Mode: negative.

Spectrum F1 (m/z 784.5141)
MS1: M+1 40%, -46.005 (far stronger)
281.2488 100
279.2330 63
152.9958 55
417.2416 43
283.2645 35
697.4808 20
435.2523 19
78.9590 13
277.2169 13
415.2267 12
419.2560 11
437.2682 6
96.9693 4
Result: PS 18:1_18:2, C42H76NO10P, [M-H]-; phosphatidylserine by its class-specific fragments. It comes off at 625 s. Energy setting: 30.
Peaks:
  78.9590 = O3P-
  96.9693 = H2O4P-
  152.9958 = C3H6O5P-
  277.2169 = C18H29O2-
  279.2330 = C18H31O2-
  281.2488 = C18H33O2-
  283.2645 = C18H35O2-
  419.2560 = C21H40O6P-
  435.2523 = C21H40O7P-
  437.2682 = C21H42O7P-
  697.4808 = C39H70O8P- loss of C3H5NO2

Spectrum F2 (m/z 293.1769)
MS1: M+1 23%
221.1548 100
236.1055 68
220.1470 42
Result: Precursor ion composition C17H25O4-; no structure assigned. It comes off at 634 s. Energy setting: 30.
Peaks:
  220.1470 = C14H20O2-•
  221.1548 = C14H21O2- loss of C3H4O2
  236.1055 = C13H16O4-•

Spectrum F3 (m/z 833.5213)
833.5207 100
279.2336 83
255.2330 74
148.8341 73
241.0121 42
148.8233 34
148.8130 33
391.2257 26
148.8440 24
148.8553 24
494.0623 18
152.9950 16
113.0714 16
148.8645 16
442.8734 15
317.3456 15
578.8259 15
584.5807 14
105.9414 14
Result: [M-H]- of PI 16:0_18:2, C43H79O13P (rule-based lipid annotation). It comes off at 624 s. Energy setting: 30.
Peaks:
  152.9950 = C3H6O5P-
  241.0121 = C6H10O8P-
  255.2330 = C16H31O2-
  279.2336 = C18H31O2-
  391.2257 = C19H36O6P-
  833.5207 = precursor

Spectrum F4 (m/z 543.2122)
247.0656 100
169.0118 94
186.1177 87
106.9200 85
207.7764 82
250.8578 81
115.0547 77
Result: Unknown. It comes off at 626 s. Energy setting: 30.

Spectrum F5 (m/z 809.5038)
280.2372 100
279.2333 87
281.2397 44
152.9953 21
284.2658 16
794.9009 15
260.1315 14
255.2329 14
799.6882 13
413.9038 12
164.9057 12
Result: No annotation. It comes off at 625 s. Energy setting: 30.

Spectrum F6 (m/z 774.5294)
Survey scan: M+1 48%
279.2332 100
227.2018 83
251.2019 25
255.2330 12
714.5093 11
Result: phosphatidylcholine; PC 14:0_18:2; C40H76NO8P; [M+HCOO]-. Chain lengths come from the fragments; sn-positions and double-bond positions are open. It comes off at 629 s. Energy setting: 30.
Peaks:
  227.2018 = C14H27O2-
  251.2019 = C16H27O2-
  255.2330 = C16H31O2-
  279.2332 = C18H31O2-
  714.5093 = C39H73NO8P- loss of C2H4O2

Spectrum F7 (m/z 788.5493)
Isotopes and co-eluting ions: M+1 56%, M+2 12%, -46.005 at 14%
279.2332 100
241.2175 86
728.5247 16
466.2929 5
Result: PC 15:0_18:2, C41H78NO8P, [M+HCOO]-; phosphatidylcholine by its class-specific fragments. It comes off at 635 s. Energy setting: 30.
Peaks:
  241.2175 = C15H29O2-
  279.2332 = C18H31O2-
  466.2929 = C22H45NO7P-
  728.5247 = C40H75NO8P- loss of C2H4O2

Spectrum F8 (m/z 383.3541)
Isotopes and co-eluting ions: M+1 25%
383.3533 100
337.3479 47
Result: Composition C24H47O3-; not identified further. Estimated probability 1.00. It comes off at 636 s. Energy setting: 30.
Peaks:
  337.3479 = C23H45O- loss of CH2O2
  383.3533 = precursor

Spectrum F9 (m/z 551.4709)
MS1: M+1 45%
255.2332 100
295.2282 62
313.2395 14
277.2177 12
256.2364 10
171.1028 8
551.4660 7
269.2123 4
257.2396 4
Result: Composition C34H63O5-; not identified further. Estimated probability 1.00. It comes off at 631 s. Energy setting: 30.
Peaks:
  171.1028 = C9H15O3-
  255.2332 = C16H31O2-
  269.2123 = C16H29O3-
  277.2177 = C18H29O2-
  295.2282 = C18H31O3-
  313.2395 = C18H33O4-
  551.4660 = precursor

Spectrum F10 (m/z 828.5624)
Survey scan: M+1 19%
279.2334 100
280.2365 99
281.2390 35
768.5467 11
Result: Not annotated. It comes off at 636 s. Energy setting: 30.

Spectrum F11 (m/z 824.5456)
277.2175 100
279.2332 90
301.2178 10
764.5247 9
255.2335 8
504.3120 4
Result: Level 3: PC 18:2_18:3 | C44H78NO8P | [M+HCOO]-. Chain lengths come from the fragments; sn-positions and double-bond positions are open. It comes off at 628 s. Energy setting: 30.
Peaks:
  255.2335 = C16H31O2-
  277.2175 = C18H29O2-
  279.2332 = C18H31O2-
  301.2178 = C20H29O2-
  504.3120 = C25H47NO7P-
  764.5247 = C43H75NO8P- loss of C2H4O2

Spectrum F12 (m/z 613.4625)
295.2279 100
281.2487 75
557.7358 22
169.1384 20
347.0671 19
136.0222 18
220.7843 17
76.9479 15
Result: C36H66ClO5-; most likely C36H66O5 as [M+Cl]-. No structure assigned. Another ion of the same compound would help confirm this. Estimated probability 0.92. It comes off at 624 s. Energy setting: 30.
Peaks:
  281.2487 = C18H33O2-
  295.2279 = C18H31O3-

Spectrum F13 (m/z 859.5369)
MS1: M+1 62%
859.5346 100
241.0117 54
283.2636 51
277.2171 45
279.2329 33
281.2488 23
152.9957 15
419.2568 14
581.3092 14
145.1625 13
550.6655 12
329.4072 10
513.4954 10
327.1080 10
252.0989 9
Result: Fragments are those of a phosphatidylinositol. Mass fits PI 36:3, C45H81O13P, as [M-H]-. It comes off at 635 s. Energy setting: 30.
Peaks:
  152.9957 = C3H6O5P-
  241.0117 = C6H10O8P-
  277.2171 = C18H29O2-
  279.2329 = C18H31O2-
  281.2488 = C18H33O2-
  283.2636 = C18H35O2-
  327.1080 = C15H19O8-
  419.2568 = C21H40O6P-
  581.3092 = C27H50O11P-
  859.5346 = precursor

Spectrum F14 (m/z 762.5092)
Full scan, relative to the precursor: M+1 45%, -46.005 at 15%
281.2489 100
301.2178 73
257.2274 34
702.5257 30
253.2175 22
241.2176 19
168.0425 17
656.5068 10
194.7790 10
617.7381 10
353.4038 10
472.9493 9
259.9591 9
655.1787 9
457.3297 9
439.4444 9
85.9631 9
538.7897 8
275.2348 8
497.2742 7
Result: Composition C43H73NO8P-; not identified further. Estimated probability 0.99. It comes off at 632 s. Energy setting: 30.
Peaks:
  168.0425 = C4H11NO4P-
  241.2176 = C15H29O2-
  253.2175 = C16H29O2-
  257.2274 = C19H29-
  281.2489 = C18H33O2-
  301.2178 = C20H29O2-
  457.3297 = C22H50O7P-

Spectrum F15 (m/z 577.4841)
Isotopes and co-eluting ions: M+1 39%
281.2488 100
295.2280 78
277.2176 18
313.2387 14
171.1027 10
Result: Composition C36H65O5-; not identified further. Class: Fatty Acyls. Estimated probability 1.00. It comes off at 625 s. Energy setting: 30.
Peaks:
  171.1027 = C9H15O3-
  277.2176 = C18H29O2-
  281.2488 = C18H33O2-
  295.2280 = C18H31O3-
  313.2387 = C18H33O4-

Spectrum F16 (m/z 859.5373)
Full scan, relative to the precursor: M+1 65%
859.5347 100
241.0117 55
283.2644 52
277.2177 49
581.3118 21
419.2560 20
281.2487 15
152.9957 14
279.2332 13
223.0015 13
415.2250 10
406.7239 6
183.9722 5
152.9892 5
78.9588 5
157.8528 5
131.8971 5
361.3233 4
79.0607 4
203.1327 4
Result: Lipid: PI 18:0_18:3 (C45H81O13P, [M-H]-). It comes off at 627 s. Energy setting: 30.
Peaks:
  78.9588 = O3P-
  152.9957 = C3H6O5P-
  223.0015 = C6H8O7P-
  241.0117 = C6H10O8P-
  277.2177 = C18H29O2-
  279.2332 = C18H31O2-
  281.2487 = C18H33O2-
  283.2644 = C18H35O2-
  415.2250 = C21H36O6P-
  419.2560 = C21H40O6P-
  581.3118 = C27H50O11P-
  859.5347 = precursor

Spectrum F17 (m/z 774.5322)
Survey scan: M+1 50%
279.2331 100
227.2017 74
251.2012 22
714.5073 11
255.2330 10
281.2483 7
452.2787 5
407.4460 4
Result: PC 14:0_18:2, C40H76NO8P, [M+HCOO]-; phosphatidylcholine by its class-specific fragments. It comes off at 636 s. Energy setting: 30.
Peaks:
  227.2017 = C14H27O2-
  251.2012 = C16H27O2-
  255.2330 = C16H31O2-
  279.2331 = C18H31O2-
  281.2483 = C18H33O2-
  452.2787 = C21H43NO7P-
  714.5073 = C39H73NO8P- loss of C2H4O2

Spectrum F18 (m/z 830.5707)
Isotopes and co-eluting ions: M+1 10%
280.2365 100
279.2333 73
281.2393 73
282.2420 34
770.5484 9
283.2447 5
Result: Unassigned. It comes off at 636 s. Energy setting: 30.

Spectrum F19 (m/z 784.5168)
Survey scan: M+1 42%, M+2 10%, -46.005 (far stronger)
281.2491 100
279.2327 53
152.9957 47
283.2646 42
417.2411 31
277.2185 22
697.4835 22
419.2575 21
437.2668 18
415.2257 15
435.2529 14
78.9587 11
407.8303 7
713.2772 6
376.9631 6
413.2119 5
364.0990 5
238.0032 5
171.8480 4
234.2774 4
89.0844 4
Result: PS 36:3, C42H76NO10P, [M-H]-; phosphatidylserine by its class-specific fragments. It comes off at 634 s. Energy setting: 30.
Peaks:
  78.9587 = O3P-
  152.9957 = C3H6O5P-
  277.2185 = C18H29O2-
  279.2327 = C18H31O2-
  281.2491 = C18H33O2-
  283.2646 = C18H35O2-
  415.2257 = C21H36O6P-
  417.2411 = C21H38O6P-
  435.2529 = C21H40O7P-
  437.2668 = C21H42O7P-
  697.4835 = C39H70O8P- loss of C3H5NO2

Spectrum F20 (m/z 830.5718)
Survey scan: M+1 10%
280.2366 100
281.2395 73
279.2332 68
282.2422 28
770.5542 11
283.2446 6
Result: Unassigned. It comes off at 629 s. Energy setting: 30.

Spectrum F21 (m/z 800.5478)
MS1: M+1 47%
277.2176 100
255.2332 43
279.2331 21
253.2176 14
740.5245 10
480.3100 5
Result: phosphatidylcholine; PC 34:3; C42H78NO8P; [M+HCOO]-. It comes off at 635 s. Energy setting: 30.
Peaks:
  253.2176 = C16H29O2-
  255.2332 = C16H31O2-
  277.2176 = C18H29O2-
  279.2331 = C18H31O2-
  480.3100 = C23H47NO7P-
  740.5245 = C41H75NO8P- loss of C2H4O2

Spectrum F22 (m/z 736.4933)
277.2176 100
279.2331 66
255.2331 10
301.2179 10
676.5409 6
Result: phosphatidylethanolamine; PE 18:2_18:3; C41H72NO8P; [M-H]-. It comes off at 629 s. Energy setting: 30.
Peaks:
  255.2331 = C16H31O2-
  277.2176 = C18H29O2-
  279.2331 = C18H31O2-
  301.2179 = C20H29O2-

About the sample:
Organism: Helicoverpa armigera
MS platform: Thermo Fusion Tribrid Orbitrap
Preparation in this study: Lipids extracted from whole larvae with MTBE/methanol/water (Matyash); reversed-phase UPLC, Orbitrap Fusion Tribrid, ESI positive and negative modes, MS1 120,000 resolution, data-dependent MS/MS.
Study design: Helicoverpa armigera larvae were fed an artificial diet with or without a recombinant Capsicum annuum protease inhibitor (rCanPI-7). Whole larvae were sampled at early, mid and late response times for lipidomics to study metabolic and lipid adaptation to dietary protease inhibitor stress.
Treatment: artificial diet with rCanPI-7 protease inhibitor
Material: whole larvae
Time: mid response (12-24 h)
Method: negative mode
Medium: artificial diet
Study: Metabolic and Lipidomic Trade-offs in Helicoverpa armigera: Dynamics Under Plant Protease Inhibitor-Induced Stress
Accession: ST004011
